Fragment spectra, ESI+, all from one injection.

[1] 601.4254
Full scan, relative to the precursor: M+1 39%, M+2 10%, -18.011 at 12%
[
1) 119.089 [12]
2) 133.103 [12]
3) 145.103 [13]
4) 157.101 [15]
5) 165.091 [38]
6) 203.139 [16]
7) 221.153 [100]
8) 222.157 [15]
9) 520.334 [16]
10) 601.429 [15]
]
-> Composition C40H57O4+; not identified further. Retention time: 168 s. CE 20.
Assigned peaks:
m/z 601.429 C40H57O4+ (precursor)
m/z 221.153 C14H21O2+
m/z 165.091 C10H13O2+
m/z 157.101 C12H13+

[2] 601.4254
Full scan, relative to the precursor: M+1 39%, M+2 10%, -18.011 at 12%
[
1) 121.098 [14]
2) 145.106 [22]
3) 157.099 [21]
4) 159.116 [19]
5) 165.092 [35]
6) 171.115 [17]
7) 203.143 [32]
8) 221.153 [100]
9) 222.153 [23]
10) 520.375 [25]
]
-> Composition C40H57O4+; not identified further. Retention time: 168 s. CE 20.
Assigned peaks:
m/z 221.153 C14H21O2+
m/z 203.143 C14H19O+
m/z 171.115 C13H15+
m/z 165.092 C10H13O2+
m/z 159.116 C12H15+

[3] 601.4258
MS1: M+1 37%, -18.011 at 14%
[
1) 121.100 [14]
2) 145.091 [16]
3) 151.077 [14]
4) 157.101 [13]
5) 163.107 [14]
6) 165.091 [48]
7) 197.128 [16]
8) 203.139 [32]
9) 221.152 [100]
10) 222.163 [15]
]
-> Composition C40H57O4+; not identified further. Class: Prenol lipids. Retention time: 170 s. CE 20.
Assigned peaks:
m/z 221.152 C14H21O2+
m/z 165.091 C10H13O2+
m/z 157.101 C12H13+
m/z 151.077 C9H11O2+

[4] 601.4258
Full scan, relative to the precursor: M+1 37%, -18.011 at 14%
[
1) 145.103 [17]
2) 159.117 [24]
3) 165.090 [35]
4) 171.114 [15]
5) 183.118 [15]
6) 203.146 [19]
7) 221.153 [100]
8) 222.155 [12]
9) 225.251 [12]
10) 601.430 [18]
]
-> Composition C40H57O4+; not identified further. Retention time: 170 s. CE 20.
Assigned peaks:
m/z 601.430 C40H57O4+ (precursor)
m/z 221.153 C14H21O2+
m/z 183.118 C14H15+
m/z 165.090 C10H13O2+
m/z 159.117 C12H15+

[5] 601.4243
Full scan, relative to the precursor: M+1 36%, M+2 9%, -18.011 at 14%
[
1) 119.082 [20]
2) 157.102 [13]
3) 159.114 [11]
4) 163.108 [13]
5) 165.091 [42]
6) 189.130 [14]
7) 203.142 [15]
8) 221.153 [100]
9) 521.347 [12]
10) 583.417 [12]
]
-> Composition C40H57O4+; not identified further. Retention time: 171 s. CE 20.
Assigned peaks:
m/z 583.417 C40H55O3+
m/z 521.347 C37H45O2+
m/z 221.153 C14H21O2+
m/z 203.142 C14H19O+
m/z 165.091 C10H13O2+
m/z 157.102 C12H13+

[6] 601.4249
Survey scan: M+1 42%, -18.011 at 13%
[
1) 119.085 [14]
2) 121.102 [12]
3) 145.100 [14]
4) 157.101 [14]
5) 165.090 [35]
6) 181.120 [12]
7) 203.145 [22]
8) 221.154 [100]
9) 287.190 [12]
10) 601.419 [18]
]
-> Composition C40H57O4+; not identified further. Class: Prenol lipids. Retention time: 172 s. CE 20.
Assigned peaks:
m/z 601.419 C40H57O4+ (precursor)
m/z 221.154 C14H21O2+
m/z 203.145 C14H19O+
m/z 165.090 C10H13O2+
m/z 157.101 C12H13+
m/z 145.100 C11H13+
m/z 119.085 C9H11+

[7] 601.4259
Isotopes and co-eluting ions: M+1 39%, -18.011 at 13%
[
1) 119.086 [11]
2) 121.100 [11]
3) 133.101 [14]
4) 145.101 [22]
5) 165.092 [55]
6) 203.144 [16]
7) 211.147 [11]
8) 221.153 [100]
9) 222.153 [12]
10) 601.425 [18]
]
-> Composition C40H57O4+; not identified further. Retention time: 173 s. CE 20.
Assigned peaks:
m/z 601.425 C40H57O4+ (precursor)
m/z 221.153 C14H21O2+
m/z 211.147 C16H19+
m/z 203.144 C14H19O+
m/z 165.092 C10H13O2+
m/z 145.101 C11H13+
m/z 133.101 C10H13+
m/z 119.086 C9H11+

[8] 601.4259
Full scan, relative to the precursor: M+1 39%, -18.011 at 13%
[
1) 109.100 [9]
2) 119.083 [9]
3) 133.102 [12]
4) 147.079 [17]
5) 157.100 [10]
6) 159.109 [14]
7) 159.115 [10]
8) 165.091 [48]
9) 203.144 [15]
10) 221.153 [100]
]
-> Composition C40H57O4+; not identified further. Retention time: 173 s. CE 20.
Assigned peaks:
m/z 221.153 C14H21O2+
m/z 203.144 C14H19O+
m/z 165.091 C10H13O2+
m/z 159.115 C12H15+
m/z 157.100 C12H13+
m/z 147.079 C10H11O+
m/z 133.102 C10H13+
m/z 109.100 C8H13+

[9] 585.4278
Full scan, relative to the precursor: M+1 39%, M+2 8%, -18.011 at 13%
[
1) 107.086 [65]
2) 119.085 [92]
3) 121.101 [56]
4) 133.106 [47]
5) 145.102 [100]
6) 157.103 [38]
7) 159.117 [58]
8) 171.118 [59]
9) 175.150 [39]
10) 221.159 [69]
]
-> Composition C40H57O3+; not identified further. Retention time: 184 s. CE 20.
Assigned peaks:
m/z 175.150 C13H19+
m/z 171.118 C13H15+
m/z 159.117 C12H15+
m/z 145.102 C11H13+
m/z 119.085 C9H11+
m/z 107.086 C8H11+

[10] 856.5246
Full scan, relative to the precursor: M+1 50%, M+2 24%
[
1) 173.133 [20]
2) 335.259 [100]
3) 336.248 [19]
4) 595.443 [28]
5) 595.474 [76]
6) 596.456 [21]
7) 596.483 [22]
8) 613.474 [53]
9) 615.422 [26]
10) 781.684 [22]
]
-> Level 4: C45H78NO12S+. Retention time: 196 s. CE 20.
Assigned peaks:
m/z 615.422 C37H59O7+
m/z 173.133 C13H17+

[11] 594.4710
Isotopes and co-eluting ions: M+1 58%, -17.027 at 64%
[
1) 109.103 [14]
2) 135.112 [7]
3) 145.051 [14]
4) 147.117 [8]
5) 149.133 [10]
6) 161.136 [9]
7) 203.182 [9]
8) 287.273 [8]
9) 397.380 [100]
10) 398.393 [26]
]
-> C35H64NO6+; most likely C35H60O6 as [M+NH4]+. No structure assigned. Retention time: 201 s. CE 20.
Assigned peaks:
m/z 397.380 C29H49+
m/z 287.273 C21H35+
m/z 149.133 C11H17+
m/z 147.117 C11H15+
m/z 145.051 C6H9O4+
Chance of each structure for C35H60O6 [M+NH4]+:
Daucosterol, CCC(CCC(C)C1CCC2C3CC=C4CC(OC5OC(CO)C(O)C(O)C5O)CCC4(C)C3CCC12C)C(C)C, p=35%
CCC(CCC(C)C1CCC2C3CC=C4C(OC5OC(CO)C(O)C(O)C5O)CCCC4(C)C3CCC12C)C(C)C, p=4%
CCC(CCC(C)C1CCC2C3CC=C4CC(OC5OC(O)C(O)C(O)C5CO)CCC4(C)C3CCC12C)C(C)C, p=3%
CCC(CCC(C)C1CCC2C3CC=C4CC(OC5C(O)C(O)OC(CO)C5O)CCC4(C)C3CCC12C)C(C)C, p=3%
other, p=55%

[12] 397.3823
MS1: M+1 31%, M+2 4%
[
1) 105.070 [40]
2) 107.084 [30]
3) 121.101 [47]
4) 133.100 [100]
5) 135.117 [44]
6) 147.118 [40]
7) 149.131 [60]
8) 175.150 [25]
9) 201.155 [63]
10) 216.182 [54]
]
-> Composition C29H49+; not identified further. May be an in-source fragment. Retention time: 201 s. CE 20.
Assigned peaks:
m/z 149.131 C11H17+
m/z 147.118 C11H15+
m/z 135.117 C10H15+
m/z 133.100 C10H13+
m/z 107.084 C8H11+
m/z 105.070 C8H9+

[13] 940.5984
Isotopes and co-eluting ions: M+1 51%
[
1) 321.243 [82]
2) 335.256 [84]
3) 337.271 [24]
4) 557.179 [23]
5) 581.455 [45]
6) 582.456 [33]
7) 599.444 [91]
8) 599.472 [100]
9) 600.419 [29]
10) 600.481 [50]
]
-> The ion is best explained as C50H86NO15+. Retention time: 203 s. CE 20.
Assigned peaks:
m/z 600.481 C34H66NO7+
m/z 599.472 C38H63O5+
m/z 581.455 C38H61O4+
m/z 337.271 C21H37O3+
m/z 335.256 C21H35O3+
m/z 321.243 C20H33O3+

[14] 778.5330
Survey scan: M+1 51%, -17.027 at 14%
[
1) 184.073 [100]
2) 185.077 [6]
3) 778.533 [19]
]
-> C44H77NO8P+; most likely C44H76NO8P as [M+H]+. No structure assigned. Class: Glycerophospholipids. Retention time: 213 s. CE 20.
Assigned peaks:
m/z 778.533 C44H77NO8P+ (precursor)
m/z 184.073 C5H15NO4P+

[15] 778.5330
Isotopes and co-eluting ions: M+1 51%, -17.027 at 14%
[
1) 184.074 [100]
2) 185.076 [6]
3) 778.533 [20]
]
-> [M+H]+ of PC 36:6, C44H76NO8P (rule-based lipid annotation). Retention time: 214 s. CE 20.
Assigned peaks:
m/z 778.533 C44H77NO8P+ (precursor)
m/z 184.074 C5H15NO4P+

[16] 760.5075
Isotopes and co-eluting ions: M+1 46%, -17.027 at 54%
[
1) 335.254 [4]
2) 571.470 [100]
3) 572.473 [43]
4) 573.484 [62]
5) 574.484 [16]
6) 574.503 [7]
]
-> phosphatidylglycerol (or its isomer BMP); PG 34:4; C40H71O10P; [M+NH4]+. Only the total of carbons and double bonds is known. Retention time: 215 s. CE 20.
Assigned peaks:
m/z 574.503 C33H68NO6+

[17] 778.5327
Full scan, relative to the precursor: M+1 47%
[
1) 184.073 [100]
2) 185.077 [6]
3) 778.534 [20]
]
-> [M+H]+ of PC 36:6, C44H76NO8P (rule-based lipid annotation). Retention time: 216 s. CE 20.
Assigned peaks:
m/z 778.534 C44H77NO8P+ (precursor)
m/z 184.073 C5H15NO4P+

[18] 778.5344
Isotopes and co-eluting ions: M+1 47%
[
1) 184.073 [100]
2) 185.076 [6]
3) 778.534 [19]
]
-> C44H77NO8P+; most likely C44H76NO8P as [M+H]+. No structure assigned. Retention time: 217 s. CE 20.
Assigned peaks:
m/z 778.534 C44H77NO8P+ (precursor)
m/z 184.073 C5H15NO4P+

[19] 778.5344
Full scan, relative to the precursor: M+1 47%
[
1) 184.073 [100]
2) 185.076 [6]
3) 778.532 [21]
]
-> [M+H]+ of PC 36:6, C44H76NO8P (rule-based lipid annotation). Only the total of carbons and double bonds is known. Retention time: 218 s. CE 20.
Assigned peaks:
m/z 778.532 C44H77NO8P+ (precursor)
m/z 184.073 C5H15NO4P+

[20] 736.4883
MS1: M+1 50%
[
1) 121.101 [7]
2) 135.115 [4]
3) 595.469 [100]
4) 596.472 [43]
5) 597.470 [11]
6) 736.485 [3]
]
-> [M+H]+ of PE 36:6, C41H70NO8P (rule-based lipid annotation). Sum composition; the individual chains are not resolved. Retention time: 218 s. CE 20.

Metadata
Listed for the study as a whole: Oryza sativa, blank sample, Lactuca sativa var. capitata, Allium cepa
Acquired on: Waters Xevo G2 Q-Tof
This injection: cultivar: Aurum; tissue: leaf, stem; growth med: soil (promix and vermiculite); organism: Cucurbita pepo var. melopepo
Dataset: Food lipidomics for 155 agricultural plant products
